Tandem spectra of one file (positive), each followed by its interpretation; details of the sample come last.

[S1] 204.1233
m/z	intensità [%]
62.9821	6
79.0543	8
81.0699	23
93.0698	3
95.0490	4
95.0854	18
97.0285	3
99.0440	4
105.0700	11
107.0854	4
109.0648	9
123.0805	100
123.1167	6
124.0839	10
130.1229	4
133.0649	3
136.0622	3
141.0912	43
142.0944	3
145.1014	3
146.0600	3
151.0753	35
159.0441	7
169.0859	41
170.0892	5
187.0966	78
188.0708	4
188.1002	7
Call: Ion C9H18NO4+, likely [M+NH4]+ of C9H14O4; structure open. (p = 0.96). Elutes at 2.5 min.
Peak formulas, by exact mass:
- 79.0543 = C6H7+
- 81.0699 = C6H9+
- 95.0854 = C7H11+
- 105.0700 = C8H9+
- 109.0648 = C7H9O+
- 123.0805 = C8H11O+
- 141.0912 = C8H13O2+
- 151.0753 = C9H11O2+
- 169.0859 = C9H13O3+
- 187.0966 = C9H15O4+

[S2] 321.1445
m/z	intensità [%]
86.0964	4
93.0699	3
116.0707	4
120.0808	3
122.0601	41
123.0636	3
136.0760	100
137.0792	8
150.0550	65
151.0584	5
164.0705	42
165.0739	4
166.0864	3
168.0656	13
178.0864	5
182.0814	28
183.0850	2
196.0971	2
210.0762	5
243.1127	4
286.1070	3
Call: Tentative composition C16H21N2O5+. Another ion of the same compound would help confirm this. (p = 0.77). Elutes at 2.5 min.
Peak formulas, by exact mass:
- 86.0964 = C5H12N+
- 116.0707 = C5H10NO2+
- 122.0601 = C7H8NO+
- 136.0760 = C8H10NO+
- 150.0550 = C8H8NO2+
- 164.0705 = C9H10NO2+
- 168.0656 = C8H10NO3+
- 178.0864 = C10H12NO2+
- 182.0814 = C9H12NO3+
- 210.0762 = C10H12NO4+

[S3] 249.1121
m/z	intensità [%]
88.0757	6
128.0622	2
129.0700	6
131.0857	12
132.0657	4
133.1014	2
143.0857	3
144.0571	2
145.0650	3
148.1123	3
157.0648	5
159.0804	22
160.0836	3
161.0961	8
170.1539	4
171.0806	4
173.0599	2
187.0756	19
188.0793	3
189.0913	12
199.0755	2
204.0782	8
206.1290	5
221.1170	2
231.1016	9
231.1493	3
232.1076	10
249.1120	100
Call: The ion is C14H17O4+. (p = 1.00). Elutes at 2.4 min.
Peak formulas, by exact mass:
- 128.0622 = C10H8+•
- 129.0700 = C10H9+
- 131.0857 = C10H11+
- 133.1014 = C10H13+
- 143.0857 = C11H11+
- 145.0650 = C10H9O+
- 157.0648 = C11H9O+
- 159.0804 = C11H11O+
- 161.0961 = C11H13O+
- 171.0806 = C12H11O+
- 173.0599 = C11H9O2+
- 187.0756 = C12H11O2+
- 189.0913 = C12H13O2+
- 199.0755 = C13H11O2+
- 204.0782 = C12H12O3+•
- 221.1170 = C13H17O3+
- 231.1016 = C14H15O3+
- 249.1120 = C14H17O4+ precursor

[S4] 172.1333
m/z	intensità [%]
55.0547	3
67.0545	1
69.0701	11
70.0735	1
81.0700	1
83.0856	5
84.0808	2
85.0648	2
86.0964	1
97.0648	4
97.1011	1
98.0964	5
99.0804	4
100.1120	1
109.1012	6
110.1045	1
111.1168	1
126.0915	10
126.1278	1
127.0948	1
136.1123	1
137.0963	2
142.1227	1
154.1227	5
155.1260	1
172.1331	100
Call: The ion is C9H18NO2+. May be an in-source fragment. (p = 0.99). Elutes at 2.5 min.
Peak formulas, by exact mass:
- 55.0547 = C4H7+
- 67.0545 = C5H7+
- 69.0701 = C5H9+
- 81.0700 = C6H9+
- 83.0856 = C6H11+
- 84.0808 = C5H10N+
- 85.0648 = C5H9O+
- 86.0964 = C5H12N+
- 97.0648 = C6H9O+
- 97.1011 = C7H13+
- 98.0964 = C6H12N+
- 99.0804 = C6H11O+
- 100.1120 = C6H14N+
- 109.1012 = C8H13+
- 111.1168 = C8H15+
- 126.0915 = C7H12NO+
- 126.1278 = C8H16N+
- 136.1123 = C9H14N+
- 137.0963 = C9H13O+
- 142.1227 = C8H16NO+
- 154.1227 = C9H16NO+
- 172.1331 = C9H18NO2+ precursor

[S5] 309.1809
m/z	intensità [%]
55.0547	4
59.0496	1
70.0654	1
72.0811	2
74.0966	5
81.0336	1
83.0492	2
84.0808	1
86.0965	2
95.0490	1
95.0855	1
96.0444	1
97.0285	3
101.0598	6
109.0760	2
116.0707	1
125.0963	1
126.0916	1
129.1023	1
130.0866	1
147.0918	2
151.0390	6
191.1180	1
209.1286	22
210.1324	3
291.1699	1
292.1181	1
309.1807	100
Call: Tentative composition C16H25N2O4+. (p = 0.58). Elutes at 2.4 min.
Peak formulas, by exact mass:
- 55.0547 = C4H7+
- 59.0496 = C3H7O+
- 70.0654 = C4H8N+
- 72.0811 = C4H10N+
- 74.0966 = C4H12N+
- 81.0336 = C5H5O+
- 83.0492 = C5H7O+
- 84.0808 = C5H10N+
- 86.0965 = C5H12N+
- 97.0285 = C5H5O2+
- 101.0598 = C5H9O2+
- 109.0760 = C6H9N2+
- 147.0918 = C9H11N2+
- 151.0390 = C8H7O3+
- 191.1180 = C11H15N2O+
- 209.1286 = C11H17N2O2+
- 309.1807 = C16H25N2O4+ precursor

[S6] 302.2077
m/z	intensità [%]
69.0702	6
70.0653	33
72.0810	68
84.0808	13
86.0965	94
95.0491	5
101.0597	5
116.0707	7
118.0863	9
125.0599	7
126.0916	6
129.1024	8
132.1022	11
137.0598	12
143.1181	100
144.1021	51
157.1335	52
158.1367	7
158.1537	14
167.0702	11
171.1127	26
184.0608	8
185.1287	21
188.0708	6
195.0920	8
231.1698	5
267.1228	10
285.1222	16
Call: Ion C14H28N3O4+, likely [M+H]+ of C14H27N3O4; structure open. (p = 0.95). Elutes at 2.2 min.
Peak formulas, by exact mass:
- 69.0702 = C5H9+
- 70.0653 = C4H8N+
- 72.0810 = C4H10N+
- 84.0808 = C5H10N+
- 86.0965 = C5H12N+
- 95.0491 = C6H7O+
- 101.0597 = C5H9O2+
- 116.0707 = C5H10NO2+
- 118.0863 = C5H12NO2+
- 125.0599 = C7H9O2+
- 126.0916 = C7H12NO+
- 129.1024 = C6H13N2O+
- 132.1022 = C6H14NO2+
- 137.0598 = C8H9O2+
- 143.1181 = C7H15N2O+
- 144.1021 = C7H14NO2+
- 157.1335 = C8H17N2O+
- 158.1537 = C9H20NO+
- 171.1127 = C8H15N2O2+
- 185.1287 = C9H17N2O2+
- 231.1698 = C11H23N2O3+

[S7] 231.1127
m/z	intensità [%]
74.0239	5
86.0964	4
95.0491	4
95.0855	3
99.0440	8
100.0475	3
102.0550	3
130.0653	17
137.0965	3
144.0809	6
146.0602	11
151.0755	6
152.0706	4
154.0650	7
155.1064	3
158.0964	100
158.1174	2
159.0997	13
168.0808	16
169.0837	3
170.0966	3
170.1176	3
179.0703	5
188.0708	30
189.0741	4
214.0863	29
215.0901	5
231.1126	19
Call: Tentative: Tetrahydroharman-3-carboxylic acid (C13H14N2O2, [M+H]+), CC1NC(C(=O)O)Cc2c1[nH]c1ccccc21, or a close isomer. Compound class: Harmala alkaloids. Elutes at 2.3 min.
Peak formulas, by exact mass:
- 74.0239 = C2H4NO2+
- 102.0550 = C4H8NO2+
- 130.0653 = C9H8N+
- 144.0809 = C10H10N+
- 146.0602 = C9H8NO+
- 154.0650 = C11H8N+
- 158.0964 = C11H12N+
- 168.0808 = C12H10N+
- 170.0966 = C12H12N+
- 188.0708 = C11H10NO2+
- 214.0863 = C13H12NO2+
- 231.1126 = C13H15N2O2+ precursor

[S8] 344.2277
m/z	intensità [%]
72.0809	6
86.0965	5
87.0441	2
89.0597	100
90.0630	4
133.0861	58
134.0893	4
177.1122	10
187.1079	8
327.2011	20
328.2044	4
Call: heptaethylene glycol, OCCOCCOCCOCCOCCOCCOCCO; C14H30O8, [M+NH4]+. No standard was run. (p = 0.95). Elutes at 2.2 min.
Peak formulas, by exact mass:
- 89.0597 = C4H9O2+
- 133.0861 = C6H13O3+
- 177.1122 = C8H17O4+
- 327.2011 = C14H31O8+
Structure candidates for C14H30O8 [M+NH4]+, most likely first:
- heptaethylene glycol, OCCOCCOCCOCCOCCOCCOCCO 0.95
- something else 0.05

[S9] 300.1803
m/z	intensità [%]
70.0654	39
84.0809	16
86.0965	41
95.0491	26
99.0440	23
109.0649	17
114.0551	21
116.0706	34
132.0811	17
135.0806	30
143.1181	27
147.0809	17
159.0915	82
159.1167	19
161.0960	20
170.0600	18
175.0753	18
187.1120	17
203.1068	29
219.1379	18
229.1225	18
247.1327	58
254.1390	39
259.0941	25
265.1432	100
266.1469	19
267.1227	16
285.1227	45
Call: The ion is C15H26NO5+. (p = 0.98). Elutes at 2.4 min.
Peak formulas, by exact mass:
- 95.0491 = C6H7O+
- 99.0440 = C5H7O2+
- 109.0649 = C7H9O+
- 135.0806 = C9H11O+
- 147.0809 = C10H11O+
- 159.1167 = C12H15+
- 187.1120 = C13H15O+
- 203.1068 = C13H15O2+
- 219.1379 = C14H19O2+
- 229.1225 = C15H17O2+
- 247.1327 = C15H19O3+
- 254.1390 = C13H20NO4+
- 265.1432 = C15H21O4+

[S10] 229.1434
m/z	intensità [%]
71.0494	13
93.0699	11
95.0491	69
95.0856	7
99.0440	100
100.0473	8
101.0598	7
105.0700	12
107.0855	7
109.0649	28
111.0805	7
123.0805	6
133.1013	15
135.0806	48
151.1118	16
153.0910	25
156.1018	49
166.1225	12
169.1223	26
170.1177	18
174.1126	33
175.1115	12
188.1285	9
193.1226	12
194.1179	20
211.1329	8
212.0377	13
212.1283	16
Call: Ion C12H21O4+, likely [M+H]+ of C12H20O4; structure open. (p = 0.93). Elutes at 2.2 min.
Peak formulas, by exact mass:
- 71.0494 = C4H7O+
- 93.0699 = C7H9+
- 95.0491 = C6H7O+
- 95.0856 = C7H11+
- 99.0440 = C5H7O2+
- 101.0598 = C5H9O2+
- 105.0700 = C8H9+
- 107.0855 = C8H11+
- 109.0649 = C7H9O+
- 111.0805 = C7H11O+
- 123.0805 = C8H11O+
- 133.1013 = C10H13+
- 135.0806 = C9H11O+
- 151.1118 = C10H15O+
- 153.0910 = C9H13O2+
- 169.1223 = C10H17O2+
- 175.1115 = C12H15O+
- 193.1226 = C12H17O2+
- 211.1329 = C12H19O3+

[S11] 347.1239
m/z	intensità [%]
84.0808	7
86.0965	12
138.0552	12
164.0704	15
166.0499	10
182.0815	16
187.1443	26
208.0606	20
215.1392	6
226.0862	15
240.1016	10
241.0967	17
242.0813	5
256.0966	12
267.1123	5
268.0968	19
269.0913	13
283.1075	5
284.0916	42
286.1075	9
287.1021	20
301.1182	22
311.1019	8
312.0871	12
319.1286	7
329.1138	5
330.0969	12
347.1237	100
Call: Tentative composition C17H19N2O6+. (p = 0.84). Elutes at 2.4 min.
Peak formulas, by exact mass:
- 84.0808 = C5H10N+
- 86.0965 = C5H12N+
- 138.0552 = C7H8NO2+
- 164.0704 = C9H10NO2+
- 166.0499 = C8H8NO3+
- 182.0815 = C9H12NO3+
- 208.0606 = C10H10NO4+
- 226.0862 = C14H12NO2+
- 240.1016 = C15H14NO2+
- 241.0967 = C14H13N2O2+
- 242.0813 = C14H12NO3+
- 256.0966 = C15H14NO3+
- 267.1123 = C16H15N2O2+
- 268.0968 = C16H14NO3+
- 269.0913 = C15H13N2O3+
- 283.1075 = C16H15N2O3+
- 284.0916 = C16H14NO4+
- 286.1075 = C16H16NO4+
- 287.1021 = C15H15N2O4+
- 301.1182 = C16H17N2O4+
- 311.1019 = C17H15N2O4+
- 312.0871 = C17H14NO5+
- 319.1286 = C16H19N2O5+
- 329.1138 = C17H17N2O5+
- 330.0969 = C17H16NO6+
- 347.1237 = C17H19N2O6+ precursor

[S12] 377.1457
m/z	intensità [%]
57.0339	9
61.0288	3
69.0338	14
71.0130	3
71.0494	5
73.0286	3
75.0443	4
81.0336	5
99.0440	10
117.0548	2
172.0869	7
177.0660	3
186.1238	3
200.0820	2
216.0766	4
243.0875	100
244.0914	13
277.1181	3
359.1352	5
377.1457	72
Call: Level 2: Riboflavin | C17H20N4O6 | [M+H]+ | Cc1cc2nc3c(=O)[nH]c(=O)nc-3n(CC(O)C(O)C(O)CO)c2cc1C. Class: Pteridines and derivatives. Elutes at 2.4 min.
Peak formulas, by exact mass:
- 57.0339 = C3H5O+
- 61.0288 = C2H5O2+
- 69.0338 = C4H5O+
- 71.0130 = C3H3O2+
- 71.0494 = C4H7O+
- 73.0286 = C3H5O2+
- 75.0443 = C3H7O2+
- 81.0336 = C5H5O+
- 99.0440 = C5H7O2+
- 117.0548 = C5H9O3+
- 172.0869 = C10H10N3+
- 200.0820 = C11H10N3O+
- 216.0766 = C11H10N3O2+
- 243.0875 = C12H11N4O2+
- 359.1352 = C17H19N4O5+
- 377.1457 = C17H21N4O6+ precursor

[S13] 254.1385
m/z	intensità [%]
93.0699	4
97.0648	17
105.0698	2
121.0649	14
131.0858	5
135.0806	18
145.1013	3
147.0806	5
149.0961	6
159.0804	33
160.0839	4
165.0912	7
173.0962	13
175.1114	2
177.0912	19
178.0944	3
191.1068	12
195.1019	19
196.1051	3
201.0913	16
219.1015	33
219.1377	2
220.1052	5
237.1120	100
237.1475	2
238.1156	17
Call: The ion is C13H20NO4+. (p = 1.00) Possibly an in-source product of S9. Elutes at 2.4 min.
Peak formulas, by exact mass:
- 97.0648 = C6H9O+
- 121.0649 = C8H9O+
- 131.0858 = C10H11+
- 135.0806 = C9H11O+
- 147.0806 = C10H11O+
- 149.0961 = C10H13O+
- 159.0804 = C11H11O+
- 165.0912 = C10H13O2+
- 173.0962 = C12H13O+
- 177.0912 = C11H13O2+
- 191.1068 = C12H15O2+
- 195.1019 = C11H15O3+
- 201.0913 = C13H13O2+
- 219.1015 = C13H15O3+
- 237.1120 = C13H17O4+

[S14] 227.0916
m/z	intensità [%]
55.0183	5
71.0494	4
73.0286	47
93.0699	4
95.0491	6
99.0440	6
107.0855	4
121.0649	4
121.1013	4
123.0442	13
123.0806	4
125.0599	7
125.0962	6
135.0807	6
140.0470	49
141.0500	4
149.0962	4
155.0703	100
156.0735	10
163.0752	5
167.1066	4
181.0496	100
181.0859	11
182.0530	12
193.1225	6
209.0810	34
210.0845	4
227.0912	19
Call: The ion is C11H15O5+. (p = 1.00). Elutes at 2.4 min.
Peak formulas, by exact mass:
- 55.0183 = C3H3O+
- 73.0286 = C3H5O2+
- 93.0699 = C7H9+
- 95.0491 = C6H7O+
- 99.0440 = C5H7O2+
- 107.0855 = C8H11+
- 121.1013 = C9H13+
- 123.0442 = C7H7O2+
- 125.0599 = C7H9O2+
- 125.0962 = C8H13O+
- 135.0807 = C9H11O+
- 140.0470 = C7H8O3+•
- 149.0962 = C10H13O+
- 155.0703 = C8H11O3+
- 163.0752 = C10H11O2+
- 181.0496 = C9H9O4+
- 181.0859 = C10H13O3+
- 209.0810 = C11H13O4+
- 227.0912 = C11H15O5+ precursor

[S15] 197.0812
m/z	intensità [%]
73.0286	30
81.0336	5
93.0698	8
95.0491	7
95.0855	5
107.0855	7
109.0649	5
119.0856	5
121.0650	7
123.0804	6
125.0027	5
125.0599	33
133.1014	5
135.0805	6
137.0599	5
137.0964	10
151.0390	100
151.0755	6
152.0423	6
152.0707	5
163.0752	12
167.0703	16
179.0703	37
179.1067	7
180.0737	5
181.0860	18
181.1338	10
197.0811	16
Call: Ion C10H13O4+, likely [M+H]+ of C10H12O4; structure open. Likely class: Organooxygen compounds. (p = 0.96). Elutes at 2.2 min.
Peak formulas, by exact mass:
- 73.0286 = C3H5O2+
- 81.0336 = C5H5O+
- 93.0698 = C7H9+
- 95.0491 = C6H7O+
- 95.0855 = C7H11+
- 107.0855 = C8H11+
- 109.0649 = C7H9O+
- 119.0856 = C9H11+
- 121.0650 = C8H9O+
- 123.0804 = C8H11O+
- 125.0599 = C7H9O2+
- 135.0805 = C9H11O+
- 137.0599 = C8H9O2+
- 151.0390 = C8H7O3+
- 151.0755 = C9H11O2+
- 167.0703 = C9H11O3+
- 179.0703 = C10H11O3+
- 197.0811 = C10H13O4+ precursor
Structure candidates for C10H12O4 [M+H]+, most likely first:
- beta-Hydroxypropiovanillone, COc1cc(C(=O)CCO)ccc1O 0.12
- something else 0.88

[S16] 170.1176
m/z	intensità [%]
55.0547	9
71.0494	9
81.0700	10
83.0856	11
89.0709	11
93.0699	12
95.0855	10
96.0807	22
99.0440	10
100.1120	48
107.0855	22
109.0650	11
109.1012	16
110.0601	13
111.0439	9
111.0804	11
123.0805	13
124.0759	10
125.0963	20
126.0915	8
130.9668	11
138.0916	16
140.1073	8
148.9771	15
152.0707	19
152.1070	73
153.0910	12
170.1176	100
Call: The ion is C9H16NO2+. (p = 0.99). Elutes at 2.3 min.
Peak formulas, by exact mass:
- 55.0547 = C4H7+
- 71.0494 = C4H7O+
- 81.0700 = C6H9+
- 83.0856 = C6H11+
- 93.0699 = C7H9+
- 95.0855 = C7H11+
- 96.0807 = C6H10N+
- 99.0440 = C5H7O2+
- 100.1120 = C6H14N+
- 107.0855 = C8H11+
- 109.0650 = C7H9O+
- 109.1012 = C8H13+
- 110.0601 = C6H8NO+
- 111.0439 = C6H7O2+
- 111.0804 = C7H11O+
- 123.0805 = C8H11O+
- 124.0759 = C7H10NO+
- 125.0963 = C8H13O+
- 126.0915 = C7H12NO+
- 138.0916 = C8H12NO+
- 140.1073 = C8H14NO+
- 152.1070 = C9H14NO+
- 153.0910 = C9H13O2+
- 170.1176 = C9H16NO2+ precursor

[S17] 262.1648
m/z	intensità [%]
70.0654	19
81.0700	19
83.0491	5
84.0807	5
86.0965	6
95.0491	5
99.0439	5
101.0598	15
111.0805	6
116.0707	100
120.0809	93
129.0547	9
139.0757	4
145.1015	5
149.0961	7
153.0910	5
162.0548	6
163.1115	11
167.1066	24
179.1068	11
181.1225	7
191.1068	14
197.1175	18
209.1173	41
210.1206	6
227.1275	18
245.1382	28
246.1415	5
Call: The ion is C12H24NO5+. (p = 1.00). Elutes at 2.2 min.
Peak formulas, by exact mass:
- 81.0700 = C6H9+
- 83.0491 = C5H7O+
- 95.0491 = C6H7O+
- 99.0439 = C5H7O2+
- 101.0598 = C5H9O2+
- 111.0805 = C7H11O+
- 129.0547 = C6H9O3+
- 139.0757 = C8H11O2+
- 145.1015 = C11H13+
- 149.0961 = C10H13O+
- 153.0910 = C9H13O2+
- 163.1115 = C11H15O+
- 167.1066 = C10H15O2+
- 179.1068 = C11H15O2+
- 181.1225 = C11H17O2+
- 191.1068 = C12H15O2+
- 197.1175 = C11H17O3+
- 209.1173 = C12H17O3+
- 227.1275 = C12H19O4+
- 245.1382 = C12H21O5+

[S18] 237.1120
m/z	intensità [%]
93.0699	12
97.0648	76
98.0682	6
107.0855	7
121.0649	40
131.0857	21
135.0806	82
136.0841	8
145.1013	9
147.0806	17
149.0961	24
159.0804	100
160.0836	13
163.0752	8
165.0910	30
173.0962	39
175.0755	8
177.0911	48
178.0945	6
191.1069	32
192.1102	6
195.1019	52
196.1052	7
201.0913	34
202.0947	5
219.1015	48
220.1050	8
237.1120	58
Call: The ion is C13H17O4+. (p = 1.00) Possibly an in-source product of S13. Elutes at 2.4 min.
Peak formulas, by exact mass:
- 93.0699 = C7H9+
- 97.0648 = C6H9O+
- 107.0855 = C8H11+
- 121.0649 = C8H9O+
- 131.0857 = C10H11+
- 135.0806 = C9H11O+
- 145.1013 = C11H13+
- 147.0806 = C10H11O+
- 149.0961 = C10H13O+
- 159.0804 = C11H11O+
- 163.0752 = C10H11O2+
- 165.0910 = C10H13O2+
- 173.0962 = C12H13O+
- 175.0755 = C11H11O2+
- 177.0911 = C11H13O2+
- 191.1069 = C12H15O2+
- 195.1019 = C11H15O3+
- 201.0913 = C13H13O2+
- 219.1015 = C13H15O3+
- 237.1120 = C13H17O4+ precursor

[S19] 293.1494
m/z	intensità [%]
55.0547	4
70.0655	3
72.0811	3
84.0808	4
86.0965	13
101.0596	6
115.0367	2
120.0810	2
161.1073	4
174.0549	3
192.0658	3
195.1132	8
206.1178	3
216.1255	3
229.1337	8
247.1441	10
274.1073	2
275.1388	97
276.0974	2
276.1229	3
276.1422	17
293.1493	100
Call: The ion is C15H21N2O4+. (p = 0.96). Elutes at 2.2 min.
Peak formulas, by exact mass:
- 86.0965 = C5H12N+
- 101.0596 = C5H9O2+
- 161.1073 = C10H13N2+
- 195.1132 = C10H15N2O2+
- 229.1337 = C14H17N2O+
- 247.1441 = C14H19N2O2+
- 275.1388 = C15H19N2O3+
- 293.1493 = C15H21N2O4+ precursor

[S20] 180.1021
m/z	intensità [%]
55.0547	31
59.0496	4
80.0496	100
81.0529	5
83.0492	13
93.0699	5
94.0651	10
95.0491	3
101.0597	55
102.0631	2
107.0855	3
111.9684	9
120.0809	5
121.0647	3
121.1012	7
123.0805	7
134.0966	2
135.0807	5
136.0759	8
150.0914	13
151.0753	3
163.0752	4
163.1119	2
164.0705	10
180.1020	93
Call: The ion is C10H14NO2+. (p = 0.99). Elutes at 2.3 min.
Peak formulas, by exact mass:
- 55.0547 = C4H7+
- 59.0496 = C3H7O+
- 80.0496 = C5H6N+
- 83.0492 = C5H7O+
- 93.0699 = C7H9+
- 94.0651 = C6H8N+
- 101.0597 = C5H9O2+
- 120.0809 = C8H10N+
- 121.1012 = C9H13+
- 123.0805 = C8H11O+
- 135.0807 = C9H11O+
- 136.0759 = C8H10NO+
- 150.0914 = C9H12NO+
- 164.0705 = C9H10NO2+
- 180.1020 = C10H14NO2+ precursor

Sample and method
Sample origin: Homo sapiens
Instrument: Q Exactive
Method: positive mode, Q Exactive
Clinical group: schizophrenia
Material: stool
Project: Schizophrenia and aging study
